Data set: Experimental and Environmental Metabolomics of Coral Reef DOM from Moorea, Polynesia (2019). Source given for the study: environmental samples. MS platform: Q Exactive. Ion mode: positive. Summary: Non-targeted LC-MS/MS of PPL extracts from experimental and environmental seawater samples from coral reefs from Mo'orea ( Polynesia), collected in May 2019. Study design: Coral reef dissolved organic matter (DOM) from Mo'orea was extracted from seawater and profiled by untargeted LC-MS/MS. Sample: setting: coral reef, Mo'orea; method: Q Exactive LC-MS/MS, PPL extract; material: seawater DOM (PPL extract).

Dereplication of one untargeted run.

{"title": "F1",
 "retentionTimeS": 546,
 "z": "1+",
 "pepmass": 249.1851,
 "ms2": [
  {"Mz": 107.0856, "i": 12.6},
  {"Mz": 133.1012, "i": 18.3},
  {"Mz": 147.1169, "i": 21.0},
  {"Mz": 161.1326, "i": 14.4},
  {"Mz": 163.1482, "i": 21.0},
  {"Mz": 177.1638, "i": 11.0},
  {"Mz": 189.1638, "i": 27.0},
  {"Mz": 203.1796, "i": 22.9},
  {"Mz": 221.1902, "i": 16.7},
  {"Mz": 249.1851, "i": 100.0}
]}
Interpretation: Composition C16H25O2+; not identified further. (p = 1.00).
Annotated peaks: 107.0856 C8H11+ (loss of C8H14O2); 133.1012 C10H13+ (loss of C6H12O2); 147.1169 C11H15+ (loss of C5H10O2); 161.1326 C12H17+ (loss of C4H8O2); 163.1482 C12H19+ (loss of C4H6O2); 177.1638 C13H21+ (loss of C3H4O2); 189.1638 C14H21+ (loss of C2H4O2); 203.1796 C15H23+ (loss of CH2O2); 221.1902 C15H25O+ (loss of CO); 249.1851 C16H25O2+ (precursor)

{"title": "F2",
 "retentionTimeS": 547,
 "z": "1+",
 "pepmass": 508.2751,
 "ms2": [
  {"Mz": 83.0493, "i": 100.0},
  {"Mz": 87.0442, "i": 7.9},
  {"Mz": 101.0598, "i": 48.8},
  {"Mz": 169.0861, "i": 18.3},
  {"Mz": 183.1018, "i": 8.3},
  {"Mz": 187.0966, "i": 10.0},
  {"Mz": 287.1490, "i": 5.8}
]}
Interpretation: C23H42NO11+; most likely C23H38O11 as [M+NH4]+. No structure assigned. Class: Carboxylic acids and derivatives. (p = 1.00).
Annotated peaks: 83.0493 C5H7O+; 87.0442 C4H7O2+; 101.0598 C5H9O2+; 169.0861 C9H13O3+; 183.1018 C10H15O3+; 187.0966 C9H15O4+; 287.1490 C14H23O6+

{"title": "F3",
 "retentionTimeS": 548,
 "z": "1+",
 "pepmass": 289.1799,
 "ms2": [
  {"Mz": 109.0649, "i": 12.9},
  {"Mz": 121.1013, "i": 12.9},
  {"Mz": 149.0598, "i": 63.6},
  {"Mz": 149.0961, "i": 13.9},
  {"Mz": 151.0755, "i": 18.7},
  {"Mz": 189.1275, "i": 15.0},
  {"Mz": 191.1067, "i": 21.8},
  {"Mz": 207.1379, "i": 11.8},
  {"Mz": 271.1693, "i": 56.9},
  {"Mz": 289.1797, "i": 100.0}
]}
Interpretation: Composition C18H25O3+; not identified further. (p = 1.00).
Annotated peaks: 109.0649 C7H9O+ (loss of C11H16O2); 149.0598 C9H9O2+ (loss of C9H16O); 149.0961 C10H13O+ (loss of C8H12O2); 151.0755 C9H11O2+ (loss of C9H14O); 189.1275 C13H17O+ (loss of C5H8O2); 191.1067 C12H15O2+ (loss of C6H10O); 207.1379 C13H19O2+ (loss of C5H6O); 271.1693 C18H23O2+ (loss of H2O); 289.1797 C18H25O3+ (precursor)

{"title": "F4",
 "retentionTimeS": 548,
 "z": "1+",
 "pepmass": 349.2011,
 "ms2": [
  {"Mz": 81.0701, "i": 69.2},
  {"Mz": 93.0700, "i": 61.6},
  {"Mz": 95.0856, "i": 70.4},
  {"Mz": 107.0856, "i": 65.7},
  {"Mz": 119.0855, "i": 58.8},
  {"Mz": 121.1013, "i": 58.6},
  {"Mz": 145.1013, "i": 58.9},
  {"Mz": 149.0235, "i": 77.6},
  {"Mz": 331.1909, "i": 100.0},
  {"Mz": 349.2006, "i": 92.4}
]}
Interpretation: Composition C20H29O5+; not identified further. (p = 1.00).
Annotated peaks: 81.0701 C6H9+; 93.0700 C7H9+; 95.0856 C7H11+; 107.0856 C8H11+; 119.0855 C9H11+; 145.1013 C11H13+; 149.0235 C8H5O3+; 331.1909 C20H27O4+ (loss of H2O); 349.2006 C20H29O5+ (precursor)

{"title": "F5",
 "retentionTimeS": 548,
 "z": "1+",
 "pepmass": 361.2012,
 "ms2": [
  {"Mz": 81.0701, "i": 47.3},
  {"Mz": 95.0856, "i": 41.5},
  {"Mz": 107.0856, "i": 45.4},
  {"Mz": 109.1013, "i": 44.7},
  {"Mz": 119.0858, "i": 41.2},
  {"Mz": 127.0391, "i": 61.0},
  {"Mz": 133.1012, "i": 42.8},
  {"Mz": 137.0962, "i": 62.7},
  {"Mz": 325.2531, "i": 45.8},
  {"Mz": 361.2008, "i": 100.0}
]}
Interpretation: Composition C21H29O5+; not identified further. (p = 0.99).
Annotated peaks: 81.0701 C6H9+; 95.0856 C7H11+; 107.0856 C8H11+; 109.1013 C8H13+; 119.0858 C9H11+; 127.0391 C6H7O3+; 133.1012 C10H13+; 137.0962 C9H13O+; 361.2008 C21H29O5+ (precursor)

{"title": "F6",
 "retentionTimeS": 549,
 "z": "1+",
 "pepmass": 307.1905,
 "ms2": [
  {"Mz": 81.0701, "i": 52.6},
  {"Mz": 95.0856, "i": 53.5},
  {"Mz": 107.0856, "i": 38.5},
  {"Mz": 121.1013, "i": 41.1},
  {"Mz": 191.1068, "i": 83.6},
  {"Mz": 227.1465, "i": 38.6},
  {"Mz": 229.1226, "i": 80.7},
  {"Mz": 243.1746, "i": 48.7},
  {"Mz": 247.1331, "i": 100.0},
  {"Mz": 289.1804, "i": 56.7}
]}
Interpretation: Composition C18H27O4+; not identified further. (p = 1.00).
Annotated peaks: 81.0701 C6H9+; 95.0856 C7H11+; 107.0856 C8H11+; 191.1068 C12H15O2+ (loss of C6H12O2); 229.1226 C15H17O2+ (loss of C3H10O2); 243.1746 C17H23O+ (loss of CH2O2 + H2O); 247.1331 C15H19O3+ (loss of C3H8O); 289.1804 C18H25O3+ (loss of H2O)

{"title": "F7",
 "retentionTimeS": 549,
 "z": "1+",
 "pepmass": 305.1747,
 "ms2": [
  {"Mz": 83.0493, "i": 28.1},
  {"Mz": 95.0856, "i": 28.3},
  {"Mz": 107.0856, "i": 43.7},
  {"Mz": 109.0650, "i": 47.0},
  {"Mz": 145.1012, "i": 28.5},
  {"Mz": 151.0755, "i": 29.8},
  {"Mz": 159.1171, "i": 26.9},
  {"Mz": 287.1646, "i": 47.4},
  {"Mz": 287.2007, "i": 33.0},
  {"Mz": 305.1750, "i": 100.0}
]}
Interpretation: Composition C18H25O4+; not identified further. (p = 1.00).
Annotated peaks: 83.0493 C5H7O+; 95.0856 C7H11+; 107.0856 C8H11+ (loss of C10H14O4); 109.0650 C7H9O+ (loss of C11H16O3); 145.1012 C11H13+ (loss of C7H12O4); 151.0755 C9H11O2+ (loss of C9H14O2); 159.1171 C12H15+ (loss of C6H10O4); 287.1646 C18H23O3+ (loss of H2O); 305.1750 C18H25O4+ (precursor)

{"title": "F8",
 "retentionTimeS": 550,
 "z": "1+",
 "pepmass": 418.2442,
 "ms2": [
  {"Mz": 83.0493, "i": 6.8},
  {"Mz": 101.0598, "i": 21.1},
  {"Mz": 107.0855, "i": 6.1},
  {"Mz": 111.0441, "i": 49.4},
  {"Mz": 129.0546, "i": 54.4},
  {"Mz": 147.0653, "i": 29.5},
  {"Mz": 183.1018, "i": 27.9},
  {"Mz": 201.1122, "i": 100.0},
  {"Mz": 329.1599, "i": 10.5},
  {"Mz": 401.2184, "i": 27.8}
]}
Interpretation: Composition C20H36NO8+; not identified further. (p = 1.00).
Annotated peaks: 83.0493 C5H7O+; 101.0598 C5H9O2+; 107.0855 C8H11+; 111.0441 C6H7O2+; 129.0546 C6H9O3+; 147.0653 C6H11O4+; 183.1018 C10H15O3+; 201.1122 C10H17O4+; 329.1599 C16H25O7+ (loss of C4H11NO); 401.2184 C20H33O8+ (loss of NH3)

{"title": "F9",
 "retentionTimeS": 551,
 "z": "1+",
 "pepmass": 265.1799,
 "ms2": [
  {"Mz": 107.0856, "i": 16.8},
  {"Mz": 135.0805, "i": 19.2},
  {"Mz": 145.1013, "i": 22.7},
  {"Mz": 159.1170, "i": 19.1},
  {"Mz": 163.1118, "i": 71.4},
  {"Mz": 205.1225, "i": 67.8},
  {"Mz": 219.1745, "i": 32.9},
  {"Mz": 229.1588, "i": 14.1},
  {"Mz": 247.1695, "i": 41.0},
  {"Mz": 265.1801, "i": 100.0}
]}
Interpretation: Composition C16H25O3+; not identified further. (p = 0.99).
Annotated peaks: 107.0856 C8H11+ (loss of C8H14O3); 135.0805 C9H11O+ (loss of C7H14O2); 145.1013 C11H13+ (loss of C5H12O3); 159.1170 C12H15+ (loss of C4H10O3); 163.1118 C11H15O+ (loss of C5H10O2); 205.1225 C13H17O2+ (loss of C3H8O); 219.1745 C15H23O+ (loss of CH2O2); 229.1588 C16H21O+ (loss of 2 H2O); 247.1695 C16H23O2+ (loss of H2O); 265.1801 C16H25O3+ (precursor)

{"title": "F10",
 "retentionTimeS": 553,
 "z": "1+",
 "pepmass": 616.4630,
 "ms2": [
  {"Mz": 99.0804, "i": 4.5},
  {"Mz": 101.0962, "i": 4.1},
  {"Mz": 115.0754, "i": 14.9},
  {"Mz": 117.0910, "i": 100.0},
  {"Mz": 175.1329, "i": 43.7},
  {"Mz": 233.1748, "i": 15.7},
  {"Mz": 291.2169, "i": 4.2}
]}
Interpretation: PPG (10), CC(O)COC(C)COC(C)COC(C)COC(C)COC(C)COC(C)COC(C)COC(C)COC(C)CO or a close isomer (C30H62O11, [M+NH4]+). Class: Organooxygen compounds. (p = 0.94).
Structure candidates for C30H62O11 [M+NH4]+, most likely first: PPG (10), CC(O)COC(C)COC(C)COC(C)COC(C)COC(C)COC(C)COC(C)COC(C)COC(C)CO 48%; CC(O)COC(C)COC(C)COC(C)COC(C)COCC(C)OCC(C)OCC(C)OCC(C)OCC(C)O 10%; not listed 42%
Annotated peaks: 99.0804 C6H11O+; 101.0962 C6H13O+; 115.0754 C6H11O2+; 117.0910 C6H13O2+; 175.1329 C9H19O3+; 233.1748 C12H25O4+; 291.2169 C15H31O5+

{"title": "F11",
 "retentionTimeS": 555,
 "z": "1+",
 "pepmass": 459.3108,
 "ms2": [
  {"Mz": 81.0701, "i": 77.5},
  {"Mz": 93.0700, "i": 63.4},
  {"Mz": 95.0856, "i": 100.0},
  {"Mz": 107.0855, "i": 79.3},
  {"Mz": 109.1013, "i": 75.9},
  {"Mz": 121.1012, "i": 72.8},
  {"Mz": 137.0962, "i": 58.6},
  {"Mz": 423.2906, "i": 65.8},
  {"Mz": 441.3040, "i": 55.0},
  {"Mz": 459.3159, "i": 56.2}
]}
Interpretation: Not annotated.

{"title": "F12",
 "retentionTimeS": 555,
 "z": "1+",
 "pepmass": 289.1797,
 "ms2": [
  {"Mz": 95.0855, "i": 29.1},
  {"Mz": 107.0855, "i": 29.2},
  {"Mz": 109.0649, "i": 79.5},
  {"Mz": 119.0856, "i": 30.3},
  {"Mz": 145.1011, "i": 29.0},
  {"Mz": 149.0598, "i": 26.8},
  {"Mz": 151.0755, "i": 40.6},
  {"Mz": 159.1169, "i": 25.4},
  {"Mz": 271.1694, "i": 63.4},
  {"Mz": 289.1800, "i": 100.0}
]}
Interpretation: Composition C18H25O3+; not identified further. (p = 1.00).
Annotated peaks: 95.0855 C7H11+ (loss of C11H14O3); 107.0855 C8H11+ (loss of C10H14O3); 109.0649 C7H9O+ (loss of C11H16O2); 119.0856 C9H11+ (loss of C9H14O3); 145.1011 C11H13+ (loss of C7H12O3); 149.0598 C9H9O2+ (loss of C9H16O); 151.0755 C9H11O2+ (loss of C9H14O); 159.1169 C12H15+ (loss of C6H10O3); 271.1694 C18H23O2+ (loss of H2O); 289.1800 C18H25O3+ (precursor)

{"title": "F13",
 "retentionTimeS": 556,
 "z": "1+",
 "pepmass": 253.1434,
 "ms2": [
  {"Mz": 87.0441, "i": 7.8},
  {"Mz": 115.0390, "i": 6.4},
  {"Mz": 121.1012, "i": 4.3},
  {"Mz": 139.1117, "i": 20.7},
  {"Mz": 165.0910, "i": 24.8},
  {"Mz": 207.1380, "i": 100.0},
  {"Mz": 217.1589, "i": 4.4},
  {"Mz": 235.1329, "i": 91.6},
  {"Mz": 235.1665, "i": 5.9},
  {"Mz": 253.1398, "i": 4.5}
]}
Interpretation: C14H21O4+; most likely C14H20O4 as [M+H]+. No structure assigned. (p = 0.96).
Annotated peaks: 87.0441 C4H7O2+ (loss of C10H14O2); 115.0390 C5H7O3+ (loss of C9H14O); 139.1117 C9H15O+ (loss of C5H6O3); 165.0910 C10H13O2+ (loss of C4H8O2); 207.1380 C13H19O2+ (loss of CH2O2); 235.1329 C14H19O3+ (loss of H2O)

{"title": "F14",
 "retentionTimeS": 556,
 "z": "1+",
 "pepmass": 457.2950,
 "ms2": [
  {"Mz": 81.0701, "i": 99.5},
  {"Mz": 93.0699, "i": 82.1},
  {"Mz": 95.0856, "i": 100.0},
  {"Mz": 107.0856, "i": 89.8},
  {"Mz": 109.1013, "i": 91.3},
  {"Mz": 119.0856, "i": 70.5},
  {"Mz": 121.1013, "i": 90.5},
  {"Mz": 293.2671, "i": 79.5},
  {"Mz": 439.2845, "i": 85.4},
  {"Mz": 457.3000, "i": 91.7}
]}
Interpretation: Unassigned.

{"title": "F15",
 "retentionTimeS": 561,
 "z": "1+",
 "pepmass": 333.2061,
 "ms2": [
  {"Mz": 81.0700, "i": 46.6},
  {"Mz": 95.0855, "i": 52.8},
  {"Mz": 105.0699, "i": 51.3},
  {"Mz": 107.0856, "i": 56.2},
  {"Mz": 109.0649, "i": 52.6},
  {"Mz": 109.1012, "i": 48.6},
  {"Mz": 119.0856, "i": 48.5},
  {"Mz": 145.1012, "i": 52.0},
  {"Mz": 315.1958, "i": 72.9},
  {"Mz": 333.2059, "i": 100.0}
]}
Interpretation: Composition C20H29O4+; not identified further. (p = 1.00).
Annotated peaks: 81.0700 C6H9+; 95.0855 C7H11+; 105.0699 C8H9+; 107.0856 C8H11+; 109.0649 C7H9O+; 109.1012 C8H13+; 119.0856 C9H11+; 145.1012 C11H13+ (loss of C9H16O4); 315.1958 C20H27O3+ (loss of H2O); 333.2059 C20H29O4+ (precursor)

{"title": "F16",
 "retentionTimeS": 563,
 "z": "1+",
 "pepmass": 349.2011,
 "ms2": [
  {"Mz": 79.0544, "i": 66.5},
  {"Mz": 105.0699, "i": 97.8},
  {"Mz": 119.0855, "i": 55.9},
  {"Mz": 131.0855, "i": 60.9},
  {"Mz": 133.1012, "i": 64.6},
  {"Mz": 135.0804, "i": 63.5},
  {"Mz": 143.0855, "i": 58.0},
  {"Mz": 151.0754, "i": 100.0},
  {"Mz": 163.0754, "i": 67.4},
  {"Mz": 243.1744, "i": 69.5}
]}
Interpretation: C20H29O5+; most likely C20H28O5 as [M+H]+. No structure assigned. (p = 0.96).
Annotated peaks: 79.0544 C6H7+; 105.0699 C8H9+; 119.0855 C9H11+; 131.0855 C10H11+; 133.1012 C10H13+; 135.0804 C9H11O+; 143.0855 C11H11+; 151.0754 C9H11O2+ (loss of C11H18O3); 163.0754 C10H11O2+ (loss of C10H18O3); 243.1744 C17H23O+ (loss of C3H6O4)

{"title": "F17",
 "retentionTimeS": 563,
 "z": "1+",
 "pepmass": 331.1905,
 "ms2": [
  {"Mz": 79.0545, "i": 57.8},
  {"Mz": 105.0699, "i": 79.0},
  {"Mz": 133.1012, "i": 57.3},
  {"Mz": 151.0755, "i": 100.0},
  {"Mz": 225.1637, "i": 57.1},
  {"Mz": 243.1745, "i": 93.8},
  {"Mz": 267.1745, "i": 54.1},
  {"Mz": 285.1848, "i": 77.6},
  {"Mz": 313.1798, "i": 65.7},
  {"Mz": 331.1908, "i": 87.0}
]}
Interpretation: Composition C20H27O4+; not identified further. (p = 1.00).
Annotated peaks: 79.0545 C6H7+; 105.0699 C8H9+; 133.1012 C10H13+ (loss of C10H14O4); 151.0755 C9H11O2+ (loss of C11H16O2); 225.1637 C17H21+ (loss of C3H6O4); 243.1745 C17H23O+ (loss of C3H4O3); 267.1745 C19H23O+ (loss of CH2O2 + H2O); 285.1848 C19H25O2+ (loss of CH2O2); 313.1798 C20H25O3+ (loss of H2O); 331.1908 C20H27O4+ (precursor)

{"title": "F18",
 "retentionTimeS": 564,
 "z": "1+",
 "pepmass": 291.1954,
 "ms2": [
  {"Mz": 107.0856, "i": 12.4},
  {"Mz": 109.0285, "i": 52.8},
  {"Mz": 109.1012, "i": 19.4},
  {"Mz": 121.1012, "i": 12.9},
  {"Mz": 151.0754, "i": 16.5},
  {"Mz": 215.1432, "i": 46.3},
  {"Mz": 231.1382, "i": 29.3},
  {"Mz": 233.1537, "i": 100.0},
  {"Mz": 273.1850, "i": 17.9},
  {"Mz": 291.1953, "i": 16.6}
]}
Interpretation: Composition C18H27O3+; not identified further. (p = 1.00).
Annotated peaks: 107.0856 C8H11+ (loss of C10H16O3); 109.0285 C6H5O2+ (loss of C12H22O); 109.1012 C8H13+ (loss of C10H14O3); 151.0754 C9H11O2+ (loss of C9H16O); 215.1432 C15H19O+ (loss of C3H8O2); 231.1382 C15H19O2+ (loss of C3H8O); 233.1537 C15H21O2+ (loss of C3H6O); 273.1850 C18H25O2+ (loss of H2O); 291.1953 C18H27O3+ (precursor)

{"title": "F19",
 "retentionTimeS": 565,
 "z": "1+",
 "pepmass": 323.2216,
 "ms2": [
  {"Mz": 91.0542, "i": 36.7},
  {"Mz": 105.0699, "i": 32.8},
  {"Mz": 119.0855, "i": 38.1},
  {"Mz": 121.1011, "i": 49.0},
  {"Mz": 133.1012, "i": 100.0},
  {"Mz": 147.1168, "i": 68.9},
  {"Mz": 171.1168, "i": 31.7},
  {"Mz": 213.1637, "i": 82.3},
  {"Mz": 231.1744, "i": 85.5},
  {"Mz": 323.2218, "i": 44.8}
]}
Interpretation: Composition C19H31O4+; not identified further. (p = 1.00).
Annotated peaks: 91.0542 C7H7+; 105.0699 C8H9+; 119.0855 C9H11+; 133.1012 C10H13+ (loss of C9H18O4); 147.1168 C11H15+ (loss of C8H16O4); 171.1168 C13H15+ (loss of C6H16O4); 213.1637 C16H21+ (loss of C3H10O4); 231.1744 C16H23O+ (loss of C3H8O3); 323.2218 C19H31O4+ (precursor)

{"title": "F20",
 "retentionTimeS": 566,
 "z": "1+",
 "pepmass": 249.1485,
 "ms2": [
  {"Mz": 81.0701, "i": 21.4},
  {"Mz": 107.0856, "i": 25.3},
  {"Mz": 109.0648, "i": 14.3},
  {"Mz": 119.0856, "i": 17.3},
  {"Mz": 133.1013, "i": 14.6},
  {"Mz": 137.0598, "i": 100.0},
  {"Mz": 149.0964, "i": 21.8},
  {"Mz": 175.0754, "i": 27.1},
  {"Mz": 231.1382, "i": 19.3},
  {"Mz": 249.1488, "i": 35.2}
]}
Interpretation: Composition C15H21O3+; not identified further. (p = 1.00).
Annotated peaks: 81.0701 C6H9+ (loss of C9H12O3); 107.0856 C8H11+ (loss of C7H10O3); 109.0648 C7H9O+ (loss of C8H12O2); 119.0856 C9H11+ (loss of C6H10O3); 133.1013 C10H13+ (loss of C5H8O3); 137.0598 C8H9O2+ (loss of C7H12O); 149.0964 C10H13O+ (loss of C5H8O2); 175.0754 C11H11O2+ (loss of C4H10O); 231.1382 C15H19O2+ (loss of H2O); 249.1488 C15H21O3+ (precursor)

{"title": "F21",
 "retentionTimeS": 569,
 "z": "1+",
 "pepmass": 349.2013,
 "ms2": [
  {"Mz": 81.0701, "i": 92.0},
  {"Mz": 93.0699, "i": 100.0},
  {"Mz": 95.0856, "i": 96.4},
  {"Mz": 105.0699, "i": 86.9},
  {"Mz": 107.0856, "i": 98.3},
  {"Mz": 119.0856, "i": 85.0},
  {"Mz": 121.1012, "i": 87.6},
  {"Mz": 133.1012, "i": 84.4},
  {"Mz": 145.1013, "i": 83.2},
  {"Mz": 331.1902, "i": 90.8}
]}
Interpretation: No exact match. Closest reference: 3-HYDROXY-4-(SUCCIN-2-YL)-CARYOLANE delta-LACTONE, CC12CCC3C(CC3(C)C)C3(C1)OC(=O)CC(C(=O)O)C3CC2 ([M+H]+ 321.2060), shifted by +27.9949 (+CO). 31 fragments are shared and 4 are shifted. Ion C20H29O5+, neutral C20H28O5. The formula is firmer than the structure.
Annotated peaks: 81.0701 C6H9+; 93.0699 C7H9+; 95.0856 C7H11+; 105.0699 C8H9+; 107.0856 C8H11+; 119.0856 C9H11+; 133.1012 C10H13+; 145.1013 C11H13+

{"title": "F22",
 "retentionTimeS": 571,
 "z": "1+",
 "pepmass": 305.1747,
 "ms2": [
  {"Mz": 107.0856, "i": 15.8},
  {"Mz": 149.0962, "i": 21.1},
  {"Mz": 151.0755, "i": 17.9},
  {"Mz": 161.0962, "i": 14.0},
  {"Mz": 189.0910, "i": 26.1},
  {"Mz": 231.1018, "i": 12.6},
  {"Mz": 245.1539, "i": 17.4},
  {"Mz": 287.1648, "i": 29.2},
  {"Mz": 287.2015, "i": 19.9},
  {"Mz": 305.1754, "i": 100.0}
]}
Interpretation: Composition C18H25O4+; not identified further. (p = 1.00).
Annotated peaks: 107.0856 C8H11+ (loss of C10H14O4); 149.0962 C10H13O+ (loss of C8H12O3); 151.0755 C9H11O2+ (loss of C9H14O2); 161.0962 C11H13O+ (loss of C7H12O3); 189.0910 C12H13O2+ (loss of C6H12O2); 231.1018 C14H15O3+ (loss of C4H10O); 245.1539 C16H21O2+ (loss of C2H4O2); 287.1648 C18H23O3+ (loss of H2O); 305.1754 C18H25O4+ (precursor)

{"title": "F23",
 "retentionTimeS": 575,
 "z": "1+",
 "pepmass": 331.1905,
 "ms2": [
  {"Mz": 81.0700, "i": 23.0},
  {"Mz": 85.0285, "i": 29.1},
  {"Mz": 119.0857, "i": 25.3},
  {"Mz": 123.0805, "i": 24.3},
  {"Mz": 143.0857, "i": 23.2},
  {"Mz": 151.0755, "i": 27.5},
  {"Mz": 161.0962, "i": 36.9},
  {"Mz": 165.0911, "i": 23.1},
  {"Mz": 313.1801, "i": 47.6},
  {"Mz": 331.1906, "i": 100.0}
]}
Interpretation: Composition C20H27O4+; not identified further. (p = 1.00).
Annotated peaks: 81.0700 C6H9+; 85.0285 C4H5O2+; 119.0857 C9H11+; 123.0805 C8H11O+; 143.0857 C11H11+ (loss of C9H16O4); 151.0755 C9H11O2+ (loss of C11H16O2); 161.0962 C11H13O+ (loss of C9H14O3); 165.0911 C10H13O2+ (loss of C10H14O2); 313.1801 C20H25O3+ (loss of H2O); 331.1906 C20H27O4+ (precursor)

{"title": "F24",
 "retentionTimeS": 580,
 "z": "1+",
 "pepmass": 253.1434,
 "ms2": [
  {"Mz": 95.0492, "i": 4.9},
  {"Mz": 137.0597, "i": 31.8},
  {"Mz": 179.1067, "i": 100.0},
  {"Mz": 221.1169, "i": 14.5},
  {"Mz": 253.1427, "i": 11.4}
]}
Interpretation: C14H21O4+; most likely C14H20O4 as [M+H]+. No structure assigned. (p = 0.90).
Annotated peaks: 95.0492 C6H7O+ (loss of C8H14O3); 137.0597 C8H9O2+ (loss of C6H12O2); 179.1067 C11H15O2+ (loss of C3H6O2); 221.1169 C13H17O3+ (loss of CH4O); 253.1427 C14H21O4+ (precursor)

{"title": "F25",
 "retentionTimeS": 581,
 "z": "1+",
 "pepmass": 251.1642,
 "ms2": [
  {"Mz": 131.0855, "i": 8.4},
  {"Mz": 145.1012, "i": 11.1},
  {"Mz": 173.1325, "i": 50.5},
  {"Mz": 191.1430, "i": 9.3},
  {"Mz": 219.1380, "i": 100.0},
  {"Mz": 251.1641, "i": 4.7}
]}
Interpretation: Composition C15H23O3+; not identified further. (p = 1.00).
Annotated peaks: 131.0855 C10H11+ (loss of C5H12O3); 145.1012 C11H13+ (loss of C4H10O3); 173.1325 C13H17+ (loss of C2H6O3); 191.1430 C13H19O+ (loss of C2H4O2); 219.1380 C14H19O2+ (loss of CH4O); 251.1641 C15H23O3+ (precursor)

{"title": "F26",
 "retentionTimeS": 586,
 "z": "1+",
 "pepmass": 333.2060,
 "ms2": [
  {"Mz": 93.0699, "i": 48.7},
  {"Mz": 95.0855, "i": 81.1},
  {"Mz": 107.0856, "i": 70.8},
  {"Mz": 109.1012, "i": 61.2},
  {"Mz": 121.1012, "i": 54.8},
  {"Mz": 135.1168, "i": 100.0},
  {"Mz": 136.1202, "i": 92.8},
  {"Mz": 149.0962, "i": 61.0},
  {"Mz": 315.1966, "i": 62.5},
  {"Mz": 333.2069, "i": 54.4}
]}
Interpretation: Composition C20H29O4+; not identified further. (p = 1.00).
Annotated peaks: 93.0699 C7H9+; 95.0855 C7H11+; 107.0856 C8H11+; 109.1012 C8H13+; 135.1168 C10H15+ (loss of C10H14O4); 149.0962 C10H13O+ (loss of C10H16O3); 315.1966 C20H27O3+ (loss of H2O); 333.2069 C20H29O4+ (precursor)

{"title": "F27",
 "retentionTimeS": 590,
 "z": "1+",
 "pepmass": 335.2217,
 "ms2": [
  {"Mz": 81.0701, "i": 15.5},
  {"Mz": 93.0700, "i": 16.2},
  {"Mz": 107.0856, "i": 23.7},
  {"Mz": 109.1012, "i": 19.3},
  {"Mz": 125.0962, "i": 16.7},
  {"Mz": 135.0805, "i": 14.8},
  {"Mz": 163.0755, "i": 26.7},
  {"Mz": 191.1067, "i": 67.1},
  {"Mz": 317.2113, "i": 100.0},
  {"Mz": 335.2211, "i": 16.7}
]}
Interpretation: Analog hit: FA 18:2;O3 | [M+H-2H2O]+ | delta +42.0106 | +C2H2O. (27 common, 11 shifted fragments) That gives C20H31O4+. The formula is firmer than the structure.
Annotated peaks: 81.0701 C6H9+; 93.0700 C7H9+; 107.0856 C8H11+; 109.1012 C8H13+; 125.0962 C8H13O+; 135.0805 C9H11O+; 163.0755 C10H11O2+ (loss of C10H20O2); 191.1067 C12H15O2+ (loss of C8H16O2); 317.2113 C20H29O3+ (loss of H2O); 335.2211 C20H31O4+ (precursor)

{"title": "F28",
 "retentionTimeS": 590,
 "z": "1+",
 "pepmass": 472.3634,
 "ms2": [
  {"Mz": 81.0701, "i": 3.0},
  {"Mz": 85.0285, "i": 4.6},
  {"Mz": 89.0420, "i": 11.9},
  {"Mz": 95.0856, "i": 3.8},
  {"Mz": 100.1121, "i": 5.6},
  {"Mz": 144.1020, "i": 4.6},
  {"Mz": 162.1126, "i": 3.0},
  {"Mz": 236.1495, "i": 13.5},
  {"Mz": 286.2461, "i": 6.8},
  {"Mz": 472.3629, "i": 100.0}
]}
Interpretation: [M+H]+ of LDGTS 16:1, C26H49NO6 (rule-based lipid annotation).
Annotated peaks: 81.0701 C6H9+; 85.0285 C4H5O2+; 95.0856 C7H11+; 100.1121 C6H14N+; 144.1020 C7H14NO2+; 162.1126 C7H16NO3+; 236.1495 C10H22NO5+; 472.3629 C26H50NO6+ (precursor)

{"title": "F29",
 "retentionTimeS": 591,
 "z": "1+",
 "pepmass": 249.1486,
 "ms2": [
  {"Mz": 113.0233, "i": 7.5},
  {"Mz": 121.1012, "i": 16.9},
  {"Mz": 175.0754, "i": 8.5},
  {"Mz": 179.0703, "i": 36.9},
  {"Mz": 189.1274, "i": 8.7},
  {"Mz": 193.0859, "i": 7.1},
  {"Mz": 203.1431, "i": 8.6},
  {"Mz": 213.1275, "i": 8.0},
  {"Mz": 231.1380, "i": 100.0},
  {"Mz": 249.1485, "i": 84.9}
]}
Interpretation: C15H21O3+; most likely C15H20O3 as [M+H]+. No structure assigned. (p = 0.77).
Annotated peaks: 113.0233 C5H5O3+ (loss of C10H16); 175.0754 C11H11O2+ (loss of C4H10O); 179.0703 C10H11O3+ (loss of C5H10); 189.1274 C13H17O+ (loss of C2H4O2); 193.0859 C11H13O3+ (loss of C4H8); 203.1431 C14H19O+ (loss of CH2O2); 213.1275 C15H17O+ (loss of 2 H2O); 231.1380 C15H19O2+ (loss of H2O); 249.1485 C15H21O3+ (precursor)

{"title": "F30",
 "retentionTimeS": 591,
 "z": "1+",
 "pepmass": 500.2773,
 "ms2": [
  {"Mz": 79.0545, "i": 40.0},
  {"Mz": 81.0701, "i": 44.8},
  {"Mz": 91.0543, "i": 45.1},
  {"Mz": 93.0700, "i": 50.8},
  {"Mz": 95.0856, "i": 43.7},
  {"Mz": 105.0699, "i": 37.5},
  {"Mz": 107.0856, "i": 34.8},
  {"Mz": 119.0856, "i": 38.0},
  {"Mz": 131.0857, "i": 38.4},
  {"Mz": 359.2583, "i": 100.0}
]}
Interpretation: Level 3: LPE 20:5 | C25H42NO7P | [M+H]+. Double-bond position and branching are not determined.
Annotated peaks: 79.0545 C6H7+; 81.0701 C6H9+; 91.0543 C7H7+; 93.0700 C7H9+; 95.0856 C7H11+; 105.0699 C8H9+; 107.0856 C8H11+; 119.0856 C9H11+; 131.0857 C10H11+; 359.2583 C23H35O3+ (loss of C2H8NO4P)

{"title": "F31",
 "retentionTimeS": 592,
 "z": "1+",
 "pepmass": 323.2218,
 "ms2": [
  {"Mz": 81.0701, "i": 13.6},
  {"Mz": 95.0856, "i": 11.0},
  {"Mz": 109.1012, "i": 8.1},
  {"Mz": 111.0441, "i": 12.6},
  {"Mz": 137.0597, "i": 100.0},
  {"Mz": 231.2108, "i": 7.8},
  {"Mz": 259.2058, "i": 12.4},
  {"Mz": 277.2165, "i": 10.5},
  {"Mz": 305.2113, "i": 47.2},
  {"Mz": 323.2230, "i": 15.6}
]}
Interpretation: C19H31O4+; most likely C19H30O4 as [M+H]+. No structure assigned. (p = 0.76).
Annotated peaks: 81.0701 C6H9+; 95.0856 C7H11+; 109.1012 C8H13+; 111.0441 C6H7O2+; 137.0597 C8H9O2+ (loss of C11H22O2); 231.2108 C17H27+ (loss of C2H4O4); 259.2058 C18H27O+ (loss of CH2O2 + H2O); 277.2165 C18H29O2+ (loss of CH2O2); 305.2113 C19H29O3+ (loss of H2O); 323.2230 C19H31O4+ (precursor)

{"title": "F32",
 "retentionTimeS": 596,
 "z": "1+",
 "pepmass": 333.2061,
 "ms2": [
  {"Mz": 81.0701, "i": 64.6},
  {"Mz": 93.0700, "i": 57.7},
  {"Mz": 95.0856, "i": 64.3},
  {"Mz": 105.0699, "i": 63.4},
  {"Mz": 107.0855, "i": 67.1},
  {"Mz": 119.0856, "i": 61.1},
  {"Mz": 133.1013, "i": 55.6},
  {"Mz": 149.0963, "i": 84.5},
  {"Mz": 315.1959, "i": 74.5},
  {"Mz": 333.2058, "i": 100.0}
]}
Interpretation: Composition C20H29O4+; not identified further. (p = 1.00).
Annotated peaks: 81.0701 C6H9+; 93.0700 C7H9+; 95.0856 C7H11+; 105.0699 C8H9+; 107.0855 C8H11+; 119.0856 C9H11+; 133.1013 C10H13+; 149.0963 C10H13O+ (loss of C10H16O3); 315.1959 C20H27O3+ (loss of H2O); 333.2058 C20H29O4+ (precursor)

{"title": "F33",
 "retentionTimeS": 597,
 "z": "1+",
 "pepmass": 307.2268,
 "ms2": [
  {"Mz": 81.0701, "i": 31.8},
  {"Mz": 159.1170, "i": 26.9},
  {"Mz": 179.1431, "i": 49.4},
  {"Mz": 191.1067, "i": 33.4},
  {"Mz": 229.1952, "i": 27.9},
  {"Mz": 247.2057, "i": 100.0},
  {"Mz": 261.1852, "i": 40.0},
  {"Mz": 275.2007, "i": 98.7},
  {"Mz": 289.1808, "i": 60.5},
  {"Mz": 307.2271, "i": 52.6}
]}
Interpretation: Composition C19H31O3+; not identified further. (p = 1.00).
Annotated peaks: 81.0701 C6H9+; 159.1170 C12H15+ (loss of C7H16O3); 179.1431 C12H19O+ (loss of C7H12O2); 191.1067 C12H15O2+ (loss of C7H16O); 229.1952 C17H25+ (loss of C2H6O3); 247.2057 C17H27O+ (loss of C2H4O2); 261.1852 C17H25O2+ (loss of C2H6O); 275.2007 C18H27O2+ (loss of CH4O); 307.2271 C19H31O3+ (precursor)

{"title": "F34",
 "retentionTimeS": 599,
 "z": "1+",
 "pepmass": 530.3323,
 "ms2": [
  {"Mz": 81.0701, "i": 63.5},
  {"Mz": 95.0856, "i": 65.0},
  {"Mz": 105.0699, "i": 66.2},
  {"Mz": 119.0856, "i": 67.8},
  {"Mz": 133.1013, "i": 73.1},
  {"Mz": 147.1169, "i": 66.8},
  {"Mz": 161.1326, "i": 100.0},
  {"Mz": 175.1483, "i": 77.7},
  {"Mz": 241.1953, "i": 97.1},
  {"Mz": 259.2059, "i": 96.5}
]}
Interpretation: Level 3: related to the [M+NH4]+ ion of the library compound, C=C1C(OC2OC(CO)C(O)C(O)C2O)CC2C(C)(C)C(O)CCC2(C)C1CCC(C)=CCO, with +CO (+27.9949 Da). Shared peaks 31, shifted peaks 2. Likely C27H44O9, observed as [M+NH4]+. The link is tentative.
Annotated peaks: 81.0701 C6H9+; 95.0856 C7H11+; 105.0699 C8H9+; 119.0856 C9H11+; 133.1013 C10H13+; 147.1169 C11H15+; 161.1326 C12H17+; 175.1483 C13H19+; 241.1953 C18H25+

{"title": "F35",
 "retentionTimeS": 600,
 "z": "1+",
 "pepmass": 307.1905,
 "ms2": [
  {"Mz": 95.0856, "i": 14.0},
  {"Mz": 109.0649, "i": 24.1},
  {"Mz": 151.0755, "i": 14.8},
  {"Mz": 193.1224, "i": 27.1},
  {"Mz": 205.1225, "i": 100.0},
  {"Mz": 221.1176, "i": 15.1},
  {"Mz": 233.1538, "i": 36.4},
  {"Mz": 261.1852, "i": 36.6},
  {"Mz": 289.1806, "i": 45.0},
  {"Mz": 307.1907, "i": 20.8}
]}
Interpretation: Composition C18H27O4+; not identified further. (p = 0.98).
Annotated peaks: 95.0856 C7H11+; 109.0649 C7H9O+ (loss of C11H18O3); 151.0755 C9H11O2+ (loss of C9H16O2); 193.1224 C12H17O2+ (loss of C6H10O2); 205.1225 C13H17O2+ (loss of C5H10O2); 221.1176 C13H17O3+ (loss of C5H10O); 233.1538 C15H21O2+ (loss of C3H6O2); 261.1852 C17H25O2+ (loss of CH2O2); 289.1806 C18H25O3+ (loss of H2O); 307.1907 C18H27O4+ (precursor)

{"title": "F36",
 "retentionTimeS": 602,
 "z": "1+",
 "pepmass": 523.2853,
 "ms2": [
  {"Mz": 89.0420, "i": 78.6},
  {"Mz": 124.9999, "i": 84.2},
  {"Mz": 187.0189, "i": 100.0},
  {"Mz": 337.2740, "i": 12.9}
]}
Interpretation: No annotation.

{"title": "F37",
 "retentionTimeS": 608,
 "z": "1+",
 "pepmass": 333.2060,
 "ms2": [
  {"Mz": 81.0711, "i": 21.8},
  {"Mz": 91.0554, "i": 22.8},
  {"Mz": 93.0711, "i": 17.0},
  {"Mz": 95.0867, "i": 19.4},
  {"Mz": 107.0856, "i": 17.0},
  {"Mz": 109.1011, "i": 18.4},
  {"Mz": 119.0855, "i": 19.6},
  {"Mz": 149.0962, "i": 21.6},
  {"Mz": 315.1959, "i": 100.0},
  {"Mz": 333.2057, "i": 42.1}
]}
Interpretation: C20H29O4+; most likely C20H28O4 as [M+H]+. No structure assigned. (p = 0.82).
Annotated peaks: 107.0856 C8H11+; 109.1011 C8H13+; 119.0855 C9H11+; 149.0962 C10H13O+ (loss of C10H16O3); 315.1959 C20H27O3+ (loss of H2O); 333.2057 C20H29O4+ (precursor)

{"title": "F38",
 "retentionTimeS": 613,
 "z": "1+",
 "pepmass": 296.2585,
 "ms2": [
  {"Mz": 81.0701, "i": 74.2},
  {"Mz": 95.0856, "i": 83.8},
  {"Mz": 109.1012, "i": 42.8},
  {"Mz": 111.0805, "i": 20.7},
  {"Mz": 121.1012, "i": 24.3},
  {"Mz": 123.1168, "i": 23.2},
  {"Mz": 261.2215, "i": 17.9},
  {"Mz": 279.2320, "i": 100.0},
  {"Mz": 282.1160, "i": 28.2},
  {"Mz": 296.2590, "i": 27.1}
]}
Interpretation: Composition C18H34NO2+; not identified further. (p = 1.00).
Annotated peaks: 81.0701 C6H9+; 95.0856 C7H11+; 109.1012 C8H13+ (loss of C10H21NO2); 111.0805 C7H11O+ (loss of C11H23NO); 123.1168 C9H15+ (loss of C9H19NO2); 261.2215 C18H29O+ (loss of H2O + NH3); 279.2320 C18H31O2+ (loss of NH3); 296.2590 C18H34NO2+ (precursor)
